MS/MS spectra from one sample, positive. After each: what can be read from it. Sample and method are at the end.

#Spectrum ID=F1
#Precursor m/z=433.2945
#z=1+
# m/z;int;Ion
81.069;48;C6H9+
83.049;97;C5H7O+
95.085;65;C7H11+
97.064;50;C6H9O+
107.085;51;C8H11+
109.101;80;C8H13+
119.085;71;C9H11+
121.101;76;C9H13+
123.080;40;C8H11O+
123.116;40;C9H15+
125.059;100;C7H9O2+
133.100;64;C10H13+
135.116;104;C10H15+
143.070;943;C7H11O3+
145.100;54;C11H13+
147.117;61;C11H15+
149.132;50;C11H17+
153.090;36;
159.116;62;C12H15+
161.095;37;
161.132;45;C12H17+
163.111;42;C11H15O+
173.132;71;C13H17+
175.147;84;C13H19+
193.158;38;
199.148;46;C15H19+
217.158;44;C15H21O+
235.169;38;
253.194;44;C19H25+
255.210;459;C19H27+
271.205;98;C19H27O+
273.220;999;C19H29O+
291.230;39;
357.278;94;C24H37O2+
397.306;47;
415.320;287;
END
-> Composition C26H41O5+; not identified further. Estimated probability 0.95. Retention time: 600 s.

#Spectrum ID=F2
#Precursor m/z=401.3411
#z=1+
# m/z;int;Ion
79.995;9;
81.069;26;C6H9+
95.085;31;C7H11+
97.101;17;C7H13+
111.116;13;C8H15+
122.993;8;
123.116;9;C9H15+
133.101;12;C10H13+
135.116;13;C10H15+
147.117;15;
151.147;9;C11H19+
157.101;10;C12H13+
159.117;17;C12H15+
163.111;18;C11H15O+
163.148;16;C12H19+
171.117;13;C13H15+
175.112;32;C12H15O+
184.964;10;
185.132;12;C14H17+
189.127;18;C13H17O+
199.171;8;
211.148;13;C16H19+
213.164;9;C16H21+
214.970;8;
215.142;12;C15H19O+
219.210;9;C16H27+
229.157;13;C16H21O+
236.800;8;
247.169;15;C16H23O2+
247.243;13;
271.205;21;C19H27O+
273.257;13;C20H33+
275.238;13;
365.319;90;C27H41+
383.329;161;C27H43O+
401.340;999;C27H45O2+ precursor
END
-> Composition C27H45O2+; not identified further. Estimated probability 1.00. Retention time: 683 s.

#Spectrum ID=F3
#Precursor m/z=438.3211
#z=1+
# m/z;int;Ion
95.085;165;C7H11+
107.085;164;C8H11+
109.101;184;C8H13+
121.101;239;C9H13+
125.095;166;C8H13O+
135.116;289;C10H15+
145.101;134;C11H13+
147.116;154;C11H15+
149.096;217;C10H13O+
149.132;133;C11H17+
153.127;509;C10H17O+
158.081;165;C7H12NO3+
159.116;143;C12H15+
161.132;426;C12H17+
163.147;168;C12H19+
175.147;179;C13H19+
179.142;179;C12H19O+
185.132;185;C14H17+
199.147;225;C15H19+
203.142;215;C14H19O+
221.153;176;C14H21O2+
224.163;155;C13H22NO2+
245.153;182;
259.168;145;
283.241;367;
301.251;135;C21H33O+
318.278;443;C21H36NO+
325.251;342;C23H33O+
343.262;999;C23H35O2+
360.288;512;C23H38NO2+
361.272;639;C23H37O3+
378.299;827;C23H40NO3+
379.282;242;C23H39O4+
396.309;137;C23H42NO4+
402.299;581;C25H40NO3+
420.309;559;C25H42NO4+
END
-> Composition C25H44NO5+; not identified further. Estimated probability 0.99. Retention time: 602 s.

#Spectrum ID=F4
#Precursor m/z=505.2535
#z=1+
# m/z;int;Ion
154.992;39;
176.991;432;C3H7NaO5P+
195.002;999;C3H9NaO6P+
269.039;71;C6H15NaO8P+
311.257;566;C19H35O3+
351.249;63;C19H36NaO4+
413.204;190;C19H35NaO6P+
431.214;84;C19H37NaO7P+
487.240;83;C22H41NaO8P+
505.248;426;C22H43NaO9P+ precursor
END
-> Lipid LPG 16:1 (C22H43O9P, [M+Na]+); chains and positions are not fixed. Estimated probability 0.99. Retention time: 599 s.

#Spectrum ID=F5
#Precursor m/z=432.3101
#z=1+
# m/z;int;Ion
95.048;89;C6H7O+
98.096;83;C6H12N+
109.100;120;C8H13+
121.101;70;C9H13+
127.075;64;C7H11O2+
133.101;54;C10H13+
135.117;60;C10H15+
147.081;84;C10H11O+
149.096;55;C10H13O+
149.132;87;C11H17+
151.111;91;C10H15O+
159.117;52;C12H15+
163.112;79;
177.164;53;C13H21+
179.142;289;C12H19O+
189.163;93;C14H21+
192.137;384;C12H18NO+
193.122;79;C12H17O2+
201.164;54;C15H21+
211.132;57;C12H19O3+
213.164;86;
223.166;91;
226.180;53;
227.143;83;
231.174;76;C16H23O+
235.170;62;
273.222;65;
285.222;83;
290.211;117;C18H28NO2+
291.231;65;C19H31O2+
303.230;154;C20H31O2+
320.257;236;C20H34NO2+
338.267;102;C20H36NO3+
396.287;309;C26H38NO2+
414.298;999;C26H40NO3+
432.311;566;C26H42NO4+ precursor
END
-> Composition C26H42NO4+; not identified further. Estimated probability 0.99. Retention time: 634 s.

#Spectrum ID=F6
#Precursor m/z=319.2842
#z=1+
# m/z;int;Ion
57.070;235;C4H9+
67.054;229;C5H7+
71.085;234;C5H11+
81.069;652;C6H9+
83.085;285;C6H11+
85.101;249;C6H13+
89.059;735;
95.085;999;C7H11+
97.100;304;C7H13+
109.100;918;C8H13+
119.084;239;C9H11+
121.100;365;C9H13+
123.116;663;C9H15+
133.084;254;
133.100;285;C10H13+
135.116;428;C10H15+
137.132;484;C10H17+
147.116;322;C11H15+
149.131;345;C11H17+
151.074;196;
151.095;347;C6H15O4+
151.147;269;C11H19+
161.132;270;C12H17+
163.111;195;
163.146;205;C12H19+
175.147;221;C13H19+
185.132;243;
213.126;200;
241.120;203;
245.151;203;
259.132;223;
259.203;212;
283.204;280;
301.215;469;
301.249;262;
301.287;804;
END
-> Likely formula C18H38O4 ([M+H]+, ion C18H39O4+). Estimated probability 0.94. Retention time: 611 s.
Possible structures for C18H38O4 [M+H]+ (probability): Triethylene Glycol Monododecyl Ether, CCCCCCCCCCCCOCCOCCOCCO 0.20; not listed 0.80

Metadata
Source given for the study: environmental samples
MS platform: LTQ Orbitrap Elite
Material: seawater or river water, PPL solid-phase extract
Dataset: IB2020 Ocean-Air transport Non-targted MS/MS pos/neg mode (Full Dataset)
